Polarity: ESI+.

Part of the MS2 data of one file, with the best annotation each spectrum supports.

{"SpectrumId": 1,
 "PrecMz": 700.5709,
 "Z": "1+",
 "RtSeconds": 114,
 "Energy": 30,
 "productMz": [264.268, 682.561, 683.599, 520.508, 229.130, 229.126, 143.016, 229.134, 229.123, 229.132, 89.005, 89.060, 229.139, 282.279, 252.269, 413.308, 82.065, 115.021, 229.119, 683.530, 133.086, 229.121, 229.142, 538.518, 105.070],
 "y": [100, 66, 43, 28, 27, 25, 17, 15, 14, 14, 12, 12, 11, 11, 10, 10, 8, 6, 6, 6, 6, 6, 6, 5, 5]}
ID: HexCer 18:1;O2/16:0, C40H77NO8, [M+H]+; hexosylceramide by its class-specific fragments.
Fragment ions: 82.065 C5H8N+ | 105.070 C8H9+ | 252.269 C17H34N+ | 264.268 C18H34N+ | 282.279 C18H36NO+ | 520.508 C34H66NO2+ | 538.518 C34H68NO3+ | 682.561 C40H76NO7+ (loss of H2O)

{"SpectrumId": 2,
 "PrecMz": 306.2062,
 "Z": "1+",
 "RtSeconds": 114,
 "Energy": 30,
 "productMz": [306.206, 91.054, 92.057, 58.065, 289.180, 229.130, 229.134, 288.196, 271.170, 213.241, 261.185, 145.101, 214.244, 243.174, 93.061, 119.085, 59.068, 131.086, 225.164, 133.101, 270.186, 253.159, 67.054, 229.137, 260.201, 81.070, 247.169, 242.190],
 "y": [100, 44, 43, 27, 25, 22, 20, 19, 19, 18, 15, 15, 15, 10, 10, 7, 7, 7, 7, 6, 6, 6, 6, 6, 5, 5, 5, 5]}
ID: Ion formula C18H28NO3+; adduct and structure open. Confidence 0.99.
Fragment ions: 58.065 C3H8N+ | 67.054 C5H7+ | 81.070 C6H9+ | 91.054 C7H7+ | 119.085 C9H11+ | 131.086 C10H11+ | 133.101 C10H13+ | 145.101 C11H13+ | 225.164 C17H21+ (loss of CH7NO3) | 242.190 C17H24N+ (loss of CH2O2 + H2O) | 243.174 C17H23O+ (loss of CH5NO2) | 247.169 C16H23O2+ (loss of C2H5NO) | 253.159 C18H21O+ (loss of 2 H2O + NH3) | 260.201 C17H26NO+ (loss of CH2O2) | 261.185 C17H25O2+ (loss of CH3NO) | 270.186 C18H24NO+ (loss of 2 H2O) | 271.170 C18H23O2+ (loss of H2O + NH3) | 288.196 C18H26NO2+ (loss of H2O) | 289.180 C18H25O3+ (loss of NH3) | 306.206 C18H28NO3+ (precursor)

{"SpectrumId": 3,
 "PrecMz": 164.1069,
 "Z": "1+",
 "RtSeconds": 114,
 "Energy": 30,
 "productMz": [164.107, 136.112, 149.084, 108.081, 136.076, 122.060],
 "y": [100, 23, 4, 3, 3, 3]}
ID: Ion formula C10H14NO+; adduct and structure open. Confidence 1.00.
Fragment ions: 108.081 C7H10N+ (loss of C3H4O) | 122.060 C7H8NO+ (loss of C3H6) | 136.076 C8H10NO+ (loss of C2H4) | 136.112 C9H14N+ (loss of CO) | 149.084 C9H11NO+• | 164.107 C10H14NO+ (precursor)

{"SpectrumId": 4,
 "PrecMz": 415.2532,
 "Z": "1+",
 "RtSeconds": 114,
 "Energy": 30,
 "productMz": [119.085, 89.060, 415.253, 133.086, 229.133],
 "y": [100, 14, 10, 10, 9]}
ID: Ion formula C18H39O10+; adduct and structure open. Class: Organooxygen compounds. Confidence 0.99.
Fragment ions: 89.060 C4H9O2+ | 119.085 C9H11+ | 133.086 C6H13O3+ | 415.253 C18H39O10+ (precursor)

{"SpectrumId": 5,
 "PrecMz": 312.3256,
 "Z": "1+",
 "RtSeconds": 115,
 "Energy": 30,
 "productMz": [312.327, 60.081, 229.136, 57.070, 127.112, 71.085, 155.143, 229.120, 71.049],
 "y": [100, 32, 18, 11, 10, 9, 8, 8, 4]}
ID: Ion formula C20H42NO+; adduct and structure open. Confidence 0.99.
Fragment ions: 57.070 C4H9+ | 60.081 C3H10N+ | 71.049 C4H7O+ | 71.085 C5H11+ | 127.112 C8H15O+ | 155.143 C10H19O+ | 312.327 C20H42NO+ (precursor)
Candidates for C20H42NO [M]+, with the chance of each: CCCCCCCCCCCCCC(=O)CCC[N+](C)(C)C (in silico): 0.09 | CCCCCCCCCCCCCCCC(=O)C[N+](C)(C)C (in silico): 0.04 | not listed: 0.87

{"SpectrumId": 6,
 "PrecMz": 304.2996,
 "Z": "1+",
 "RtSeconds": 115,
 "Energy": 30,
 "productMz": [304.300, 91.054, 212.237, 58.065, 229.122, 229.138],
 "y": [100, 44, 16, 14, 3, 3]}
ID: [M]+ of C21H38N: Benzododecinium, CCCCCCCCCCCC[N+](C)(C)Cc1ccccc1, or an isomer much like it. Class: Benzene and substituted derivatives. Confidence 0.97.
Fragment ions: 58.065 C3H8N+ | 91.054 C7H7+ | 212.237 C14H30N+ (loss of C7H8) | 304.300 C21H38N+ (precursor)
Candidates for C21H38N [M]+, with the chance of each: Benzododecinium, CCCCCCCCCCCC[N+](C)(C)Cc1ccccc1: 0.97 | not listed: 0.03

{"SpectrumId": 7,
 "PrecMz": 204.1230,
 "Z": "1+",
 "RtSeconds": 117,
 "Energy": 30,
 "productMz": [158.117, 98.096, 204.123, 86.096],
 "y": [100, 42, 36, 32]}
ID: Ion formula C9H18NO4+; adduct and structure open. Class: Carboxylic acids and derivatives. Confidence 1.00.
Fragment ions: 86.096 C5H12N+ | 98.096 C6H12N+ | 158.117 C8H16NO2+ (loss of CH2O2) | 204.123 C9H18NO4+ (precursor)

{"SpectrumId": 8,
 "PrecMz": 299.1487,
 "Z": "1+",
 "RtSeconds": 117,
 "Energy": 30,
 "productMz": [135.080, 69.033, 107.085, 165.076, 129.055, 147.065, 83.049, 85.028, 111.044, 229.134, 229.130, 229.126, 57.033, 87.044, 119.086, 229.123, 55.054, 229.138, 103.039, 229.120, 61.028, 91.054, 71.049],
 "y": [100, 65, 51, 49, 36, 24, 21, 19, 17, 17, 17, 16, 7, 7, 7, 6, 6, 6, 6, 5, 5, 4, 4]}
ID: C15H23O6+; most likely C15H22O6 as [M+H]+. No structure assigned. Confidence 0.97.
Fragment ions: 55.054 C4H7+ | 57.033 C3H5O+ | 61.028 C2H5O2+ | 69.033 C4H5O+ | 71.049 C4H7O+ | 83.049 C5H7O+ | 85.028 C4H5O2+ | 87.044 C4H7O2+ | 91.054 C7H7+ | 103.039 C4H7O3+ | 107.085 C8H11+ | 111.044 C6H7O2+ | 119.086 C9H11+ | 129.055 C6H9O3+ | 135.080 C9H11O+ | 147.065 C6H11O4+ | 165.076 C6H13O5+
Candidates for C15H22O6 [M+H]+, with the chance of each: Cc1ccc(C2OCC(O)C(C(O)C(O)CO)O2)cc1C: 0.14 | Cc1ccc(C2OC(CO)C(O)C(C(O)CO)O2)cc1C: 0.11 | Cc1ccc(C2OCC(O)C(C(O)C(O)CO)O2)c(C)c1: 0.05 | not listed: 0.70

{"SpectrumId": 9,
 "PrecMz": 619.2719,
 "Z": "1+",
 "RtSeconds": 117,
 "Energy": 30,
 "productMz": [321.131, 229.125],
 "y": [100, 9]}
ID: Ion formula C30H44NaO12+; adduct and structure open. Confidence 0.96.
Fragment ions: 321.131 C15H22NaO6+

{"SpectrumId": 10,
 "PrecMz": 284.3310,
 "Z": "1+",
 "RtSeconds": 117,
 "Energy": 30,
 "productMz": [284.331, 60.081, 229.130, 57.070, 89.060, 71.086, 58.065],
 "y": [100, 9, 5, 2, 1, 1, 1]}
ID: C19H42N+; most likely C19H42N as [M]+. No structure assigned. Class: Organonitrogen compounds. Confidence 0.96.
Fragment ions: 57.070 C4H9+ | 58.065 C3H8N+ | 60.081 C3H10N+ | 71.086 C5H11+ | 284.331 C19H42N+ (precursor)
Candidates for C19H42N [M]+, with the chance of each: cetrimonium, CCCCCCCCCCCCCCCC[N+](C)(C)C: 0.17 | not listed: 0.83

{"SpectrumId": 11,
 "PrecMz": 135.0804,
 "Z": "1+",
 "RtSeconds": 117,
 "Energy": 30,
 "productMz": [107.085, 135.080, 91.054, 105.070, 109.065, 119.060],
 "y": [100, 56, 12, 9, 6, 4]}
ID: Ion formula C9H11O+; adduct and structure open. Class: Benzene and substituted derivatives. Confidence 1.00.
Fragment ions: 91.054 C7H7+ (loss of C2H4O) | 105.070 C8H9+ (loss of CH2O) | 107.085 C8H11+ (loss of CO) | 109.065 C7H9O+ (loss of C2H2) | 135.080 C9H11O+ (precursor)

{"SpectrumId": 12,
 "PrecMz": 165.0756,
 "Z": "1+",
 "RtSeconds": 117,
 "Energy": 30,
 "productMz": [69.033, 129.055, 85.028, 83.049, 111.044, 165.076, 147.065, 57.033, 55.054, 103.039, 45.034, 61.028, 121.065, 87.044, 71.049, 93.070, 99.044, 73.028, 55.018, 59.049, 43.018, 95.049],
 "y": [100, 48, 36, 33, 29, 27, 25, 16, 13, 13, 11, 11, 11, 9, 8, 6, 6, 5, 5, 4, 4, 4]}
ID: Ion formula C6H13O5+; adduct and structure open. Class: Organooxygen compounds. Confidence 1.00.
Fragment ions: 43.018 C2H3O+ | 45.034 C2H5O+ | 55.018 C3H3O+ | 55.054 C4H7+ | 57.033 C3H5O+ | 59.049 C3H7O+ | 61.028 C2H5O2+ | 69.033 C4H5O+ (loss of C2H8O4) | 71.049 C4H7O+ (loss of C2H6O4) | 73.028 C3H5O2+ (loss of C3H8O3) | 83.049 C5H7O+ (loss of CH6O4) | 85.028 C4H5O2+ (loss of C2H8O3) | 87.044 C4H7O2+ (loss of C2H6O3) | 99.044 C5H7O2+ (loss of CH6O3) | 103.039 C4H7O3+ (loss of C2H6O2) | 111.044 C6H7O2+ (loss of 3 H2O) | 129.055 C6H9O3+ (loss of 2 H2O) | 147.065 C6H11O4+ (loss of H2O) | 165.076 C6H13O5+ (precursor)

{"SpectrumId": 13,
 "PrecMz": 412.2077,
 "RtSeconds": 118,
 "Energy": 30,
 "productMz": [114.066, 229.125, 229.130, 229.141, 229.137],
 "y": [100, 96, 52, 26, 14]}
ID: Unknown.

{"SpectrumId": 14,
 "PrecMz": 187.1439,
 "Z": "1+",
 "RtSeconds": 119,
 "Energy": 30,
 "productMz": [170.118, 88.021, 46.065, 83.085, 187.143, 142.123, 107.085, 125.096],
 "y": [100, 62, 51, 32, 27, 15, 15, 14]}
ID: C9H19N2O2+; most likely C9H18N2O2 as [M+H]+. No structure assigned. Confidence 0.90.
Fragment ions: 46.065 C2H8N+ | 83.085 C6H11+ | 107.085 C8H11+ (loss of CH8N2O2) | 125.096 C8H13O+ (loss of CH6N2O) | 142.123 C8H16NO+ (loss of CH3NO) | 170.118 C9H16NO2+ (loss of NH3) | 187.143 C9H19N2O2+ (precursor)
Candidates for C9H18N2O2 [M+H]+, with the chance of each: 3,5-dimethylheptanediamide, CC(CC(N)=O)CC(C)CC(N)=O: 0.08 | 3-(2-aminoethyl)-2-oxoheptanamide, CCCCC(CCN)C(=O)C(N)=O: 0.04 | not listed: 0.88

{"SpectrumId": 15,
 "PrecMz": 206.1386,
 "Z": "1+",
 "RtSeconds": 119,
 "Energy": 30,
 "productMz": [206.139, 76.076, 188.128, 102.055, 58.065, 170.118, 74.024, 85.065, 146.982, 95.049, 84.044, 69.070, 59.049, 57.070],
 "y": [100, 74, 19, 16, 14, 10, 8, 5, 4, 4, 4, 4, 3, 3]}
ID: Neutral formula C9H19NO4 ([M+H]+); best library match Dexpanthenol, SMILES CC(C)(CO)C(O)C(=O)NCCCO. Compound class: Lipids and lipid-like molecules / Fatty Acyls.
Fragment ions: 57.070 C4H9+ | 58.065 C3H8N+ | 59.049 C3H7O+ | 69.070 C5H9+ | 74.024 C2H4NO2+ | 76.076 C3H10NO+ | 84.044 C4H6NO+ | 85.065 C5H9O+ | 95.049 C6H7O+ | 102.055 C4H8NO2+ (piece *C(=O)NCCCO) | 170.118 C9H16NO2+ (loss of 2 H2O) | 188.128 C9H18NO3+ (loss of H2O) | 206.139 C9H20NO4+ (precursor)

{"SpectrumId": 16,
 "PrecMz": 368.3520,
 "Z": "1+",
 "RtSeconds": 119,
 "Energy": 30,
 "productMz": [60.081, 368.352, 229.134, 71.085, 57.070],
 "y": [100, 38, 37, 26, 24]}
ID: Ion formula C23H46NO2+; adduct and structure open. Confidence 0.98.
Fragment ions: 57.070 C4H9+ | 60.081 C3H10N+ | 71.085 C5H11+ | 368.352 C23H46NO2+ (precursor)

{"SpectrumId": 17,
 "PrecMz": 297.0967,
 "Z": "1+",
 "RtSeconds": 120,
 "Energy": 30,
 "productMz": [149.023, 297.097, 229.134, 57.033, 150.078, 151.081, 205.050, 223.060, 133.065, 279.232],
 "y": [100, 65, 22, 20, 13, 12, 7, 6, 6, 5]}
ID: Ion formula C14H17O7+; adduct and structure open. Confidence 0.99.
Fragment ions: 57.033 C3H5O+ | 133.065 C9H9O+ | 149.023 C8H5O3+ | 205.050 C11H9O4+ (loss of C3H8O3) | 223.060 C11H11O5+ (loss of C3H6O2) | 297.097 C14H17O7+ (precursor)
Candidates, with the chance of each: bis(2,3-dihydroxypropyl) benzene-1,2-dicarboxylate, O=C(OCC(O)CO)c1ccccc1C(=O)OCC(O)CO as [M+H-H2O]+: 0.05 | O=C(OCC(O)CO)c1ccccc1C(=O)OCC1CO1 as [M+H]+ (in silico): 0.05 | not listed: 0.90

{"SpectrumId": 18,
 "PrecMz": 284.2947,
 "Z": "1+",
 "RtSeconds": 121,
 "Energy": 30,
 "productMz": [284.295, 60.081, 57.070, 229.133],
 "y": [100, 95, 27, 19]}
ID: Ion formula C18H38NO+; adduct and structure open. Confidence 1.00.
Fragment ions: 57.070 C4H9+ | 60.081 C3H10N+ | 284.295 C18H38NO+ (precursor)
Candidates for C18H38NO [M]+, with the chance of each: trimethyl(14-oxopentadecyl)azanium, CC(=O)CCCCCCCCCCCCC[N+](C)(C)C: 0.22 | CCCCCCCCCCCCCCC(=O)[N+](C)(C)C (in silico): 0.05 | not listed: 0.73

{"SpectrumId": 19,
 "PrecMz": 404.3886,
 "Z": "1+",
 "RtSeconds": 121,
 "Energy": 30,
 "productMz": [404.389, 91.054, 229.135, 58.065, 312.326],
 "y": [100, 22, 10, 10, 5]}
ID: Ion formula C27H50NO+; adduct and structure open. Confidence 0.99.
Fragment ions: 58.065 C3H8N+ | 91.054 C7H7+ | 312.326 C20H42NO+ (loss of C7H8) | 404.389 C27H50NO+ (precursor)
Candidates, with the chance of each: N-benzyl-N-methylnonadecan-1-amine oxide, CCCCCCCCCCCCCCCCCCC[N+](C)([O-])Cc1ccccc1 as [M+H]+: 0.06 | N-benzyl-N-decyldecan-1-amine oxide, CCCCCCCCCC[N+]([O-])(CCCCCCCCCC)Cc1ccccc1 as [M+H]+: 0.04 | benzyl-diethyl-hexadecan-2-yloxyazanium, CCCCCCCCCCCCCCC(C)O[N+](CC)(CC)Cc1ccccc1 as [M]+: 0.04 | not listed: 0.86

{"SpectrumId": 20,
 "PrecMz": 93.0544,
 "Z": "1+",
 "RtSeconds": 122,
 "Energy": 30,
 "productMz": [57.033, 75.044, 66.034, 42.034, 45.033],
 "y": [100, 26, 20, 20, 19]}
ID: C3H9O3+; most likely C3H8O3 as [M+H]+. No structure assigned. Class: Organooxygen compounds. Confidence 0.97.
Fragment ions: 45.033 C2H5O+ (loss of CH4O2) | 57.033 C3H5O+ (loss of 2 H2O) | 75.044 C3H7O2+ (loss of H2O)
Candidates for C3H8O3 [M+H]+, with the chance of each: Glycerol, OCC(O)CO: 0.49 | propane-1,1,2-triol, CC(O)C(O)O: 0.11 | not listed: 0.40

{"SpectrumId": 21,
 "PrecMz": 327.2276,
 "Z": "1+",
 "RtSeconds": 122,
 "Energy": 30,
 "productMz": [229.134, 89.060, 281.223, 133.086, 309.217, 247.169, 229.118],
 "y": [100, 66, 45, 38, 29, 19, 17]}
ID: Ion formula C17H31N2O4+; adduct and structure open. Confidence 0.96.
Fragment ions: 247.169 C16H23O2+ (loss of CH8N2O2) | 281.223 C16H29N2O2+ (loss of CH2O2) | 309.217 C17H29N2O3+ (loss of H2O)

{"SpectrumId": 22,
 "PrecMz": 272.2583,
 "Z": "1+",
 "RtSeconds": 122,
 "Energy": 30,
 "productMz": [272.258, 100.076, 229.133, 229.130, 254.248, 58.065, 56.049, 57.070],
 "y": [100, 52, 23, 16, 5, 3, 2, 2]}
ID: C16H34NO2+; most likely C16H33NO2 as [M+H]+. No structure assigned. Confidence 0.96.
Fragment ions: 56.049 C3H6N+ | 57.070 C4H9+ | 58.065 C3H8N+ | 100.076 C5H10NO+ | 254.248 C16H32NO+ (loss of H2O) | 272.258 C16H34NO2+ (precursor)
Candidates for C16H33NO2 [M+H]+, with the chance of each: delmopinol, CCCC(CCC)CCCC1COCCN1CCO: 0.30 | 5-(undecylamino)pentanoic acid, CCCCCCCCCCCNCCCCC(=O)O: 0.07 | not listed: 0.63
